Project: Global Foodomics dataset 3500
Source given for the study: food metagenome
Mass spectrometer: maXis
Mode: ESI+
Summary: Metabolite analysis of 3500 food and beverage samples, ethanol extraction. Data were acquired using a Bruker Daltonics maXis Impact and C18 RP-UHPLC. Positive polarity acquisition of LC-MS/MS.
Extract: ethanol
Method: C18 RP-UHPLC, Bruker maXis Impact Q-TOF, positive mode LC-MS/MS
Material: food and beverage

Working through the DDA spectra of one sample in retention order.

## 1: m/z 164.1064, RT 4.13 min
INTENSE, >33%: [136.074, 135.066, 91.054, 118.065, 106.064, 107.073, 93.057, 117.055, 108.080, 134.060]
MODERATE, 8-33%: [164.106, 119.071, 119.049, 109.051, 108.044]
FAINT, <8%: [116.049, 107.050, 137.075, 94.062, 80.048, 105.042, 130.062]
Ion formula C10H14NO+; adduct and structure open. May be an in-source fragment.
Fragment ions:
  80.048: C5H6N+ (C5H8O lost)
  91.054: C7H7+ (C3H7NO lost)
  106.064: C7H8N+ (C3H6O lost)
  107.050: C7H7O+ (C3H7N lost)
  108.044: C6H6NO+ (C4H8 lost)
  108.080: C7H10N+ (C3H4O lost)
  116.049: C8H6N+ (C2H8O lost)
  118.065: C8H8N+ (C2H6O lost)
  119.049: C8H7O+ (C2H7N lost)
  134.060: C8H8NO+ (C2H6 lost)
  136.074: C8H10NO+ (C2H4 lost)
  164.106: C10H14NO+ precursor

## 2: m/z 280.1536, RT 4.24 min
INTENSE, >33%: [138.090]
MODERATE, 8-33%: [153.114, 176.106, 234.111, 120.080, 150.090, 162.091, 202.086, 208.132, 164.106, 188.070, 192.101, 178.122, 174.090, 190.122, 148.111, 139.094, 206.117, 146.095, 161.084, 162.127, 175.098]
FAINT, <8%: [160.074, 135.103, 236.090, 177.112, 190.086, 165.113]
Ion formula C15H22NO4+; adduct and structure open.
Fragment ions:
  120.080: C8H10N+
  138.090: C8H12NO+
  146.095: C10H12N+
  148.111: C10H14N+
  150.090: C9H12NO+
  160.074: C10H10NO+
  162.091: C10H12NO+
  162.127: C11H16N+
  164.106: C10H14NO+
  174.090: C11H12NO+
  176.106: C11H14NO+
  178.122: C11H16NO+
  190.086: C11H12NO2+ (C4H10O2 lost)
  190.122: C12H16NO+ (C3H6O3 lost)
  192.101: C11H14NO2+ (C4H8O2 lost)
  202.086: C12H12NO2+ (C3H10O2 lost)
  206.117: C12H16NO2+ (C3H6O2 lost)
  208.132: C12H18NO2+ (C3H4O2 lost)
  234.111: C13H16NO3+ (C2H6O lost)
  236.090: C12H14NO4+ (C3H8 lost)

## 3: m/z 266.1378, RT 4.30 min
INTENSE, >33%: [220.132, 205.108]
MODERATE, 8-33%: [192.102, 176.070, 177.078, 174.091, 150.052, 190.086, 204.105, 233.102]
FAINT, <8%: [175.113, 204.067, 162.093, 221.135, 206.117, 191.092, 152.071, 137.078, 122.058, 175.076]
Ion formula C14H20NO4+; adduct and structure open.
Fragment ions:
  152.071: C8H10NO2+
  174.091: C11H12NO+ (C3H8O3 lost)
  175.076: C11H11O2+ (C3H9NO2 lost)
  176.070: C10H10NO2+ (C4H10O2 lost)
  190.086: C11H12NO2+ (C3H8O2 lost)
  192.102: C11H14NO2+ (C3H6O2 lost)
  206.117: C12H16NO2+ (C2H4O2 lost)
  220.132: C13H18NO2+ (CH2O2 lost)
